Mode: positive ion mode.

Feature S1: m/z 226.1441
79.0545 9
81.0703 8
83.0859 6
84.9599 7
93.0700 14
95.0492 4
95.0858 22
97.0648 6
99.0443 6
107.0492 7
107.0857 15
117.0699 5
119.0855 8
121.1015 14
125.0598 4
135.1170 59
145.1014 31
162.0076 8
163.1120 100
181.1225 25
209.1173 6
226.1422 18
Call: The ion is C12H20NO3+. (p = 1.00). Eluted at 314 s.
Fragment ions: 226.1422 C12H20NO3+ (precursor); 209.1173 C12H17O3+ (NH3 lost); 181.1225 C11H17O2+ (CH3NO lost); 163.1120 C11H15O+ (CH5NO2 lost); 145.1014 C11H13+ (CH7NO3 lost); 135.1170 C10H15+ (C2H5NO3 lost); 125.0598 C7H9O2+; 121.1015 C9H13+; 119.0855 C9H11+; 117.0699 C9H9+; 107.0857 C8H11+; 107.0492 C7H7O+; 99.0443 C5H7O2+; 97.0648 C6H9O+; 95.0858 C7H11+; 95.0492 C6H7O+; 93.0700 C7H9+; 83.0859 C6H11+; 81.0703 C6H9+; 79.0545 C6H7+

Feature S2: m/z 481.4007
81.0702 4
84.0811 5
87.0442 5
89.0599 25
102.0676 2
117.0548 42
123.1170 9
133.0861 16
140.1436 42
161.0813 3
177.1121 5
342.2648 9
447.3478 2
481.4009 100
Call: Ion C28H53N2O4+, likely [M+H]+ of C28H52N2O4; structure open. Class: Fatty Acyls. (p = 0.92). Eluted at 356 s.
Ranked candidates for C28H52N2O4 [M+H]+: 0.18 Bis(2,2,6,6-tetramethyl-4-piperidyl)sebacate, CC1(C)CC(OC(=O)CCCCCCCCC(=O)OC2CC(C)(C)NC(C)(C)C2)CC(C)(C)N1; 0.04 CC1(C)CC(OC(=O)C(CCCCCCCC(=O)O)C2CC(C)(C)NC(C)(C)C2)CC(C)(C)N1; 0.04 CCCCCCCC(C(=O)OC1CC(C)(C)NC(C)(C)C1)C(=O)OC1CC(C)(C)NC(C)(C)C1; 0.74 none of these
Fragment ions: 481.4009 C28H53N2O4+ (precursor); 342.2648 C19H36NO4+; 161.0813 C7H13O4+; 140.1436 C9H18N+; 123.1170 C9H15+; 117.0548 C5H9O3+; 87.0442 C4H7O2+; 84.0811 C5H10N+; 81.0702 C6H9+

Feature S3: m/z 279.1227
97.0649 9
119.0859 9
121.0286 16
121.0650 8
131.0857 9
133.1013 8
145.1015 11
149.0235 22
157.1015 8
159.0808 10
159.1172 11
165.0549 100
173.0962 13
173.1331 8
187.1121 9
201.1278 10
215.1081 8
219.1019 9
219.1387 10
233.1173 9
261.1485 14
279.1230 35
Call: The ion is C15H19O5+. (p = 1.00). Eluted at 388 s.
Fragment ions: 279.1230 C15H19O5+ (precursor); 233.1173 C14H17O3+ (CH2O2 lost); 219.1019 C13H15O3+ (C2H4O2 lost); 201.1278 C14H17O+ (CH2O4 lost); 187.1121 C13H15O+ (C2H4O4 lost); 173.1331 C13H17+; 173.0962 C12H13O+; 165.0549 C9H9O3+; 159.1172 C12H15+; 159.0808 C11H11O+; 157.1015 C12H13+; 149.0235 C8H5O3+; 145.1015 C11H13+; 133.1013 C10H13+; 131.0857 C10H11+; 121.0650 C8H9O+; 121.0286 C7H5O2+; 119.0859 C9H11+; 97.0649 C6H9O+

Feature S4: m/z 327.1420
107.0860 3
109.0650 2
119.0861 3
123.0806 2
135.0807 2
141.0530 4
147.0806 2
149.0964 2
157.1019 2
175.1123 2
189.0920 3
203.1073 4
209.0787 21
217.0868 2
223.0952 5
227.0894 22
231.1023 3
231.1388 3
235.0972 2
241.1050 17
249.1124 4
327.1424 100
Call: Ion C14H24NaO7+, likely [M+Na]+ of C14H24O7; structure open. (p = 0.94). Eluted at 394 s.
Fragment ions: 327.1424 C14H24NaO7+ (precursor); 249.1124 C14H17O4+ (H7NaO3 lost); 241.1050 C10H18NaO5+ (C4H6O2 lost); 235.0972 C13H15O4+ (CH9NaO3 lost); 231.1023 C14H15O3+ (H9NaO4 lost); 227.0894 C9H16NaO5+; 223.0952 C10H16NaO4+; 217.0868 C13H13O3+; 209.0787 C9H14NaO4+; 203.1073 C13H15O2+; 189.0920 C12H13O2+; 175.1123 C12H15O+; 157.1019 C12H13+; 149.0964 C10H13O+; 147.0806 C10H11O+; 141.0530 C5H10NaO3+; 135.0807 C9H11O+; 123.0806 C8H11O+; 119.0861 C9H11+; 109.0650 C7H9O+; 107.0860 C8H11+

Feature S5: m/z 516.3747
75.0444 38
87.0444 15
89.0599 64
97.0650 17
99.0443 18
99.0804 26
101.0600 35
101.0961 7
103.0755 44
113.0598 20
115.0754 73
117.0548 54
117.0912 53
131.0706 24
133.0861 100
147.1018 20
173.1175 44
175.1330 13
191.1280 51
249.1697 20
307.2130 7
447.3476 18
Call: Ion C24H54NO10+, likely [M+NH4]+ of C24H50O10; structure open. Class: Organooxygen compounds. (p = 0.96). Eluted at 395 s.
Fragment ions: 249.1697 C12H25O5+; 191.1280 C9H19O4+; 175.1330 C9H19O3+; 173.1175 C9H17O3+; 147.1018 C7H15O3+; 133.0861 C6H13O3+; 131.0706 C6H11O3+; 117.0912 C6H13O2+; 117.0548 C5H9O3+; 115.0754 C6H11O2+; 113.0598 C6H9O2+; 103.0755 C5H11O2+; 101.0961 C6H13O+; 101.0600 C5H9O2+; 99.0804 C6H11O+; 99.0443 C5H7O2+; 97.0650 C6H9O+; 89.0599 C4H9O2+; 87.0444 C4H7O2+; 75.0444 C3H7O2+

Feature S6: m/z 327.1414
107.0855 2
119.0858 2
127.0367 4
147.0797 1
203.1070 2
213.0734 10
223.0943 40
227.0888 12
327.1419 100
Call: Ion C14H24NaO7+, likely [M+Na]+ of C14H24O7; structure open. (p = 0.96). Eluted at 424 s.
Fragment ions: 327.1419 C14H24NaO7+ (precursor); 227.0888 C9H16NaO5+; 223.0943 C10H16NaO4+; 213.0734 C8H14NaO5+; 203.1070 C13H15O2+; 127.0367 C4H8NaO3+; 119.0858 C9H11+; 107.0855 C8H11+

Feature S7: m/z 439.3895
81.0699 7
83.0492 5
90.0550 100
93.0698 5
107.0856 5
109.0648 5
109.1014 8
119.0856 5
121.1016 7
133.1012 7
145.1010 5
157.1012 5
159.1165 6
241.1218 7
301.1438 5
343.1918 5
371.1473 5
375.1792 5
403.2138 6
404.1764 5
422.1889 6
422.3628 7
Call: C26H51N2O3+ fits the precursor and fragments; [M+H]+ of C26H50N2O3. Structure not assigned. Eluted at 425 s.
Fragment ions: 422.3628 C26H48NO3+ (NH3 lost); 159.1165 C12H15+; 157.1012 C12H13+; 145.1010 C11H13+; 133.1012 C10H13+; 121.1016 C9H13+; 119.0856 C9H11+; 109.1014 C8H13+; 109.0648 C7H9O+; 107.0856 C8H11+; 93.0698 C7H9+; 90.0550 C3H8NO2+; 83.0492 C5H7O+; 81.0699 C6H9+

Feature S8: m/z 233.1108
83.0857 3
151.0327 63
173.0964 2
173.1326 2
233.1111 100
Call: Ion C13H17N2S+, likely [M+H]+ of C13H16N2S; structure open. (p = 0.95). Eluted at 427 s.
Ranked candidates for C13H16N2S [M+H]+: 0.33 N-Cyclohexyl-1,3-benzothiazol-2-amine, c1ccc2sc(NC3CCCCC3)nc2c1; 0.67 none of these
Fragment ions: 233.1111 C13H17N2S+ (precursor); 151.0327 C7H7N2S+ (C6H10 lost); 83.0857 C6H11+

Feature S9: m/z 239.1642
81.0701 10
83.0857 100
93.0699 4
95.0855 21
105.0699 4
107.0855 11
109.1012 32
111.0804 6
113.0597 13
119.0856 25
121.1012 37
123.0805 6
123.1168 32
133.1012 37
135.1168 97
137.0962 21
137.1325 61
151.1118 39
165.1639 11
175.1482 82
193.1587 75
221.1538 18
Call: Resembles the [M+H-H2O]+ spectrum of Brassylic acid (O=C(O)CCCCCCCCCCCC(=O)O, m/z 227.1642); the precursor differs by +C. (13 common, 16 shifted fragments) Ion formula C14H23O3+. The scaffold is a hypothesis. Eluted at 458 s.
Fragment ions: 221.1538 C14H21O2+ (H2O lost); 193.1587 C13H21O+ (CH2O2 lost); 175.1482 C13H19+ (CH2O2 + H2O lost); 151.1118 C10H15O+ (C4H8O2 lost); 137.1325 C10H17+; 137.0962 C9H13O+; 135.1168 C10H15+; 133.1012 C10H13+; 123.1168 C9H15+; 123.0805 C8H11O+; 121.1012 C9H13+; 119.0856 C9H11+; 113.0597 C6H9O2+; 111.0804 C7H11O+; 109.1012 C8H13+; 107.0855 C8H11+; 105.0699 C8H9+; 95.0855 C7H11+; 93.0699 C7H9+; 83.0857 C6H11+; 81.0701 C6H9+

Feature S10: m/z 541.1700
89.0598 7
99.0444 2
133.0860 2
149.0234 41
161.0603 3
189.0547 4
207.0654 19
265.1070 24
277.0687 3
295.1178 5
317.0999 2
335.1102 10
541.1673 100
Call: Ion C26H30NaO11+, likely [M+Na]+ of C26H30O11; structure open. (p = 0.98). Eluted at 473 s.
Fragment ions: 541.1673 C26H30NaO11+ (precursor); 335.1102 C15H20NaO7+; 317.0999 C15H18NaO6+; 295.1178 C15H19O6+; 277.0687 C12H14NaO6+; 265.1070 C14H17O5+; 207.0654 C11H11O4+; 189.0547 C11H9O3+; 161.0603 C10H9O2+; 149.0234 C8H5O3+; 133.0860 C6H13O3+; 89.0598 C4H9O2+

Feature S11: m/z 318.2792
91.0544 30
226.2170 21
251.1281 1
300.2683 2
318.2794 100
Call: The ion is C21H36NO+. Class: Benzene and substituted derivatives. (p = 1.00). Eluted at 474 s.
Fragment ions: 318.2794 C21H36NO+ (precursor); 300.2683 C21H34N+ (H2O lost); 226.2170 C14H28NO+ (C7H8 lost); 91.0544 C7H7+

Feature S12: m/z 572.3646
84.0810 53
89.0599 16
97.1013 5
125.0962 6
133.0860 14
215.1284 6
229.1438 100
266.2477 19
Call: The ion is C26H54NO12+. (p = 1.00). Eluted at 480 s.
Fragment ions: 266.2477 C17H32NO+; 229.1438 C12H21O4+; 215.1284 C11H19O4+; 133.0860 C6H13O3+; 125.0962 C8H13O+; 97.1013 C7H13+; 89.0599 C4H9O2+

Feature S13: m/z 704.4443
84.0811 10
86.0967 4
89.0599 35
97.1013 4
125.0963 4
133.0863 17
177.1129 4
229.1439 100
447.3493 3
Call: Ion C32H66NO15+, likely [M+NH4]+ of C32H62O15; structure open. (p = 0.97). Eluted at 489 s.
Ranked candidates for C32H62O15 [M+NH4]+: 0.16 COC(=O)CCCCCCCC(=O)OCCOCCOCCOCCOCCOCCOCCOCCOCCOCCOCCO (in silico); 0.84 none of these
Fragment ions: 229.1439 C12H21O4+; 177.1129 C8H17O4+; 133.0863 C6H13O3+; 125.0963 C8H13O+; 89.0599 C4H9O2+

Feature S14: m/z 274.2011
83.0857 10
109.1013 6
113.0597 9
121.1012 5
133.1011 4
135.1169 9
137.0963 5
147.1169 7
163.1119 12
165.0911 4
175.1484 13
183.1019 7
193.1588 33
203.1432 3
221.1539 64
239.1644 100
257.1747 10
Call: Level 3: related to the [M+NH4]+ ion of 3-(5,6-dihydroxyheptyl)-4-methyl-2H-furan-5-one, CC1=C(CCCCC(O)C(C)O)COC1=O, with +C2H4 (+28.0313 Da). 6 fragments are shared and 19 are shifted. Formula C14H24O4, [M+NH4]+. The link is tentative. Eluted at 499 s.
Fragment ions: 257.1747 C14H25O4+ (NH3 lost); 239.1644 C14H23O3+ (H2O + NH3 lost); 221.1539 C14H21O2+ (2 H2O + NH3 lost); 203.1432 C14H19O+ (H9NO3 lost); 193.1588 C13H21O+ (CH7NO3 lost); 175.1484 C13H19+ (CH9NO4 lost); 163.1119 C11H15O+; 147.1169 C11H15+; 137.0963 C9H13O+; 135.1169 C10H15+; 133.1011 C10H13+; 121.1012 C9H13+; 109.1013 C8H13+

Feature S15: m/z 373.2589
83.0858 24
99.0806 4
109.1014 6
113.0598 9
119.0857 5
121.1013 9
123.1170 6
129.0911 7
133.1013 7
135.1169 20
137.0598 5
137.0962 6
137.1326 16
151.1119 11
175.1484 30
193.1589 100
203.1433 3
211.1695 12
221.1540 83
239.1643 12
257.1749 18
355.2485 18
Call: Ion C20H37O6+, likely [M+H]+ of C20H36O6; structure open. (p = 0.87). Eluted at 505 s.
Fragment ions: 355.2485 C20H35O5+ (H2O lost); 257.1749 C14H25O4+; 239.1643 C14H23O3+; 211.1695 C13H23O2+; 193.1589 C13H21O+; 175.1484 C13H19+; 151.1119 C10H15O+; 137.1326 C10H17+; 137.0962 C9H13O+; 137.0598 C8H9O2+; 135.1169 C10H15+; 133.1013 C10H13+; 129.0911 C7H13O2+; 123.1170 C9H15+; 121.1013 C9H13+; 119.0857 C9H11+; 113.0598 C6H9O2+; 109.1014 C8H13+; 83.0858 C6H11+

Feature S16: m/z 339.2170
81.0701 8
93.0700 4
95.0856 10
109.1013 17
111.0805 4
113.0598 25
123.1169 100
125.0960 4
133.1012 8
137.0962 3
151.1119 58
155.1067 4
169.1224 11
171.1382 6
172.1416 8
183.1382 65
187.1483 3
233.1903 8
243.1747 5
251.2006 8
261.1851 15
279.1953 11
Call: The ion is C19H31O5+. (p = 0.99). Eluted at 528 s.
Fragment ions: 279.1953 C17H27O3+ (C2H4O2 lost); 261.1851 C17H25O2+ (C2H6O3 lost); 251.2006 C16H27O2+ (C3H4O3 lost); 243.1747 C17H23O+ (C2H8O4 lost); 233.1903 C16H25O+; 183.1382 C11H19O2+; 171.1382 C10H19O2+; 169.1224 C10H17O2+; 155.1067 C9H15O2+; 151.1119 C10H15O+; 133.1012 C10H13+; 123.1169 C9H15+; 113.0598 C6H9O2+; 109.1013 C8H13+; 95.0856 C7H11+; 81.0701 C6H9+

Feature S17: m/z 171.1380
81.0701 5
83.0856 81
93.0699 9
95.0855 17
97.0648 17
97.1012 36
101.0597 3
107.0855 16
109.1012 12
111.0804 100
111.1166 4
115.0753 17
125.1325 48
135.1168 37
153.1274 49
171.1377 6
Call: Ion C10H19O2+, likely [M+H]+ of C10H18O2; structure open. Class: Lactones. (p = 0.99). Eluted at 539 s.
Fragment ions: 171.1377 C10H19O2+ (precursor); 153.1274 C10H17O+ (H2O lost); 135.1168 C10H15+ (2 H2O lost); 125.1325 C9H17+ (CH2O2 lost); 115.0753 C6H11O2+ (C4H8 lost); 111.0804 C7H11O+ (C3H8O lost); 109.1012 C8H13+ (C2H6O2 lost); 107.0855 C8H11+ (C2H8O2 lost); 97.1012 C7H13+ (C3H6O2 lost); 97.0648 C6H9O+ (C4H10O lost); 95.0855 C7H11+ (C3H8O2 lost); 93.0699 C7H9+ (C3H10O2 lost); 83.0856 C6H11+ (C4H8O2 lost); 81.0701 C6H9+ (C4H10O2 lost)

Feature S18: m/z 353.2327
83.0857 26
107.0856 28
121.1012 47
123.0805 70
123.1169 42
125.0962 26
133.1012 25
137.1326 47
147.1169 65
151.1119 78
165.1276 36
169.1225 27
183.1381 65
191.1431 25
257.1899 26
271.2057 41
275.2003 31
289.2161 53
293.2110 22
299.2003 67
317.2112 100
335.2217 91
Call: The ion is C20H33O5+. (p = 1.00). Eluted at 540 s.
Fragment ions: 335.2217 C20H31O4+ (H2O lost); 317.2112 C20H29O3+ (2 H2O lost); 299.2003 C20H27O2+ (3 H2O lost); 293.2110 C18H29O3+ (C2H4O2 lost); 289.2161 C19H29O2+ (CH2O2 + H2O lost); 275.2003 C18H27O2+ (C2H6O3 lost); 271.2057 C19H27O+ (CH6O4 lost); 257.1899 C18H25O+ (C2H8O4 lost); 191.1431 C13H19O+; 183.1381 C11H19O2+; 169.1225 C10H17O2+; 165.1276 C11H17O+; 151.1119 C10H15O+; 147.1169 C11H15+; 137.1326 C10H17+; 133.1012 C10H13+; 125.0962 C8H13O+; 123.1169 C9H15+; 123.0805 C8H11O+; 121.1012 C9H13+; 107.0856 C8H11+; 83.0857 C6H11+

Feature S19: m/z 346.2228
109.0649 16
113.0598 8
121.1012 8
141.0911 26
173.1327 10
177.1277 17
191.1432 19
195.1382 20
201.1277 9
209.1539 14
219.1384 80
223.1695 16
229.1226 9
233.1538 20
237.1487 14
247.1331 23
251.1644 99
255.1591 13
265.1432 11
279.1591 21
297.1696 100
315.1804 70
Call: The ion is C17H32NO6+. (p = 1.00). Eluted at 543 s.
Fragment ions: 315.1804 C16H27O6+ (CH5N lost); 297.1696 C16H25O5+ (CH7NO lost); 279.1591 C16H23O4+ (CH9NO2 lost); 265.1432 C15H21O4+ (C2H11NO2 lost); 255.1591 C14H23O4+ (C3H9NO2 lost); 251.1644 C15H23O3+ (C2H9NO3 lost); 247.1331 C15H19O3+ (C2H13NO3 lost); 237.1487 C14H21O3+; 233.1538 C15H21O2+; 229.1226 C15H17O2+; 223.1695 C14H23O2+; 219.1384 C14H19O2+; 209.1539 C13H21O2+; 201.1277 C14H17O+; 195.1382 C12H19O2+; 177.1277 C12H17O+; 173.1327 C13H17+; 141.0911 C8H13O2+; 121.1012 C9H13+; 113.0598 C6H9O2+; 109.0649 C7H9O+

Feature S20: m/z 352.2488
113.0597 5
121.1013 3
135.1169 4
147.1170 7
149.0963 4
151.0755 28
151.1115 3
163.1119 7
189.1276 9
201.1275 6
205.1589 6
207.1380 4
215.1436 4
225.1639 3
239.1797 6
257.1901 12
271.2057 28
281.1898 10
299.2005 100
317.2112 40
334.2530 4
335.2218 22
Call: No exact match. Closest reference: Isolactarorufin, CC1(C)CC2C(C1)C(C)(O)C13CC1(COC3=O)C2O ([M+NH4]+ 284.1856), shifted by +68.0626 (+C5H8). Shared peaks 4, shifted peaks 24. So [M+NH4]+ of C20H30O4. Treat the relationship as a lead only. Eluted at 569 s.
Fragment ions: 335.2218 C20H31O4+ (NH3 lost); 317.2112 C20H29O3+ (H2O + NH3 lost); 299.2005 C20H27O2+ (2 H2O + NH3 lost); 281.1898 C20H25O+ (H9NO3 lost); 271.2057 C19H27O+ (CH7NO3 lost); 257.1901 C18H25O+ (C2H9NO3 lost); 239.1797 C18H23+; 225.1639 C17H21+; 189.1276 C13H17O+; 163.1119 C11H15O+; 147.1170 C11H15+; 135.1169 C10H15+; 121.1013 C9H13+

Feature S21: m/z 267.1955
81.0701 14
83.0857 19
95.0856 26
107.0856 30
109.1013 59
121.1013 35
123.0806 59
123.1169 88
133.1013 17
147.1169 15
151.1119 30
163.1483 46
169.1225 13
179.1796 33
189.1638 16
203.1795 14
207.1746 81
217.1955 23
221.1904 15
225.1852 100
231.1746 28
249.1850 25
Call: The ion is C16H27O3+. (p = 1.00). Eluted at 584 s.
Fragment ions: 249.1850 C16H25O2+ (H2O lost); 231.1746 C16H23O+ (2 H2O lost); 225.1852 C14H25O2+ (C2H2O lost); 221.1904 C15H25O+ (CH2O2 lost); 207.1746 C14H23O+ (C2H4O2 lost); 203.1795 C15H23+ (CH2O2 + H2O lost); 189.1638 C14H21+ (C2H6O3 lost); 179.1796 C13H23+ (C3H4O3 lost); 169.1225 C10H17O2+ (C6H10O lost); 163.1483 C12H19+; 151.1119 C10H15O+; 147.1169 C11H15+; 133.1013 C10H13+; 123.1169 C9H15+; 123.0806 C8H11O+; 121.1013 C9H13+; 109.1013 C8H13+; 107.0856 C8H11+; 95.0856 C7H11+; 83.0857 C6H11+; 81.0701 C6H9+

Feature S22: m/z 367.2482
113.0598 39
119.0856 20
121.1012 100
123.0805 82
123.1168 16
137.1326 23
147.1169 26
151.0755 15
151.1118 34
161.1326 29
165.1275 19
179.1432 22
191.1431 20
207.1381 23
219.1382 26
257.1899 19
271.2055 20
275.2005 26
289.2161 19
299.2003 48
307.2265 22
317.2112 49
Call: The ion is C21H35O5+. (p = 1.00). Eluted at 598 s.
Fragment ions: 317.2112 C20H29O3+ (CH6O2 lost); 307.2265 C19H31O3+ (C2H4O2 lost); 299.2003 C20H27O2+ (CH8O3 lost); 289.2161 C19H29O2+ (C2H6O3 lost); 275.2005 C18H27O2+ (C3H8O3 lost); 271.2055 C19H27O+ (C2H8O4 lost); 257.1899 C18H25O+; 219.1382 C14H19O2+; 207.1381 C13H19O2+; 191.1431 C13H19O+; 179.1432 C12H19O+; 165.1275 C11H17O+; 161.1326 C12H17+; 151.1118 C10H15O+; 151.0755 C9H11O2+; 147.1169 C11H15+; 137.1326 C10H17+; 123.1168 C9H15+; 123.0805 C8H11O+; 121.1012 C9H13+; 119.0856 C9H11+; 113.0598 C6H9O2+

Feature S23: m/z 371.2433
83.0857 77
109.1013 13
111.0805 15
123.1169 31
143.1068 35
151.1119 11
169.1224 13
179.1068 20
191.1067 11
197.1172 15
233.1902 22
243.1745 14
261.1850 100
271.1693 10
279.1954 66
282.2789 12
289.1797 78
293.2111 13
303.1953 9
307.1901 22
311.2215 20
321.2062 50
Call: Ion C20H35O6+, likely [M+H]+ of C20H34O6; structure open. (p = 0.98). Eluted at 603 s.
Fragment ions: 321.2062 C19H29O4+ (CH6O2 lost); 311.2215 C18H31O4+ (C2H4O2 lost); 307.1901 C18H27O4+ (C2H8O2 lost); 303.1953 C19H27O3+ (CH8O3 lost); 293.2111 C18H29O3+ (C2H6O3 lost); 289.1797 C18H25O3+ (C2H10O3 lost); 279.1954 C17H27O3+ (C3H8O3 lost); 271.1693 C18H23O2+; 261.1850 C17H25O2+; 243.1745 C17H23O+; 233.1902 C16H25O+; 197.1172 C11H17O3+; 191.1067 C12H15O2+; 179.1068 C11H15O2+; 169.1224 C10H17O2+; 151.1119 C10H15O+; 143.1068 C8H15O2+; 123.1169 C9H15+; 111.0805 C7H11O+; 109.1013 C8H13+; 83.0857 C6H11+

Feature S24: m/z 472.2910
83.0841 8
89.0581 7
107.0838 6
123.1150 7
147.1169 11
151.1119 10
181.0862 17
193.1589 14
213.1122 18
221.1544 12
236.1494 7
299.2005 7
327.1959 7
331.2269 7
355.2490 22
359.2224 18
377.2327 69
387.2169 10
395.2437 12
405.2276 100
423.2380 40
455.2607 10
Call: Ion C24H42NO8+, likely [M+NH4]+ of C24H38O8; structure open. (p = 0.99). Eluted at 610 s.
Fragment ions: 423.2380 C23H35O7+ (CH7NO lost); 405.2276 C23H33O6+ (CH9NO2 lost); 395.2437 C22H35O6+ (C2H7NO2 lost); 387.2169 C23H31O5+ (CH11NO3 lost); 377.2327 C22H33O5+ (C2H9NO3 lost); 359.2224 C22H31O4+; 355.2490 C20H35O5+; 331.2269 C21H31O3+; 327.1959 C21H27O3+; 236.1494 C10H22NO5+; 221.1544 C14H21O2+; 213.1122 C11H17O4+; 193.1589 C13H21O+; 181.0862 C10H13O3+; 151.1119 C10H15O+; 147.1169 C11H15+

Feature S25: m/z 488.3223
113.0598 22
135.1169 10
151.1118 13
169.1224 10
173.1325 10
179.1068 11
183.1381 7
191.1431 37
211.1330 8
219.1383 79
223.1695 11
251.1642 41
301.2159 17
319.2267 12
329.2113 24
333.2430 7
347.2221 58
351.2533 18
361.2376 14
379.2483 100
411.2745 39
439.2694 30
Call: Ion C25H46NO8+, likely [M+NH4]+ of C25H42O8; structure open. (p = 0.99). Eluted at 612 s.
Fragment ions: 439.2694 C24H39O7+ (CH7NO lost); 411.2745 C23H39O6+ (C2H7NO2 lost); 379.2483 C22H35O5+; 361.2376 C22H33O4+; 351.2533 C21H35O4+; 251.1642 C15H23O3+; 223.1695 C14H23O2+; 219.1383 C14H19O2+; 211.1330 C12H19O3+; 191.1431 C13H19O+; 183.1381 C11H19O2+; 179.1068 C11H15O2+; 173.1325 C13H17+; 169.1224 C10H17O2+; 151.1118 C10H15O+; 135.1169 C10H15+; 113.0598 C6H9O2+

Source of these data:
Source given for the study: environmental samples
MS platform: Q Exactive
Run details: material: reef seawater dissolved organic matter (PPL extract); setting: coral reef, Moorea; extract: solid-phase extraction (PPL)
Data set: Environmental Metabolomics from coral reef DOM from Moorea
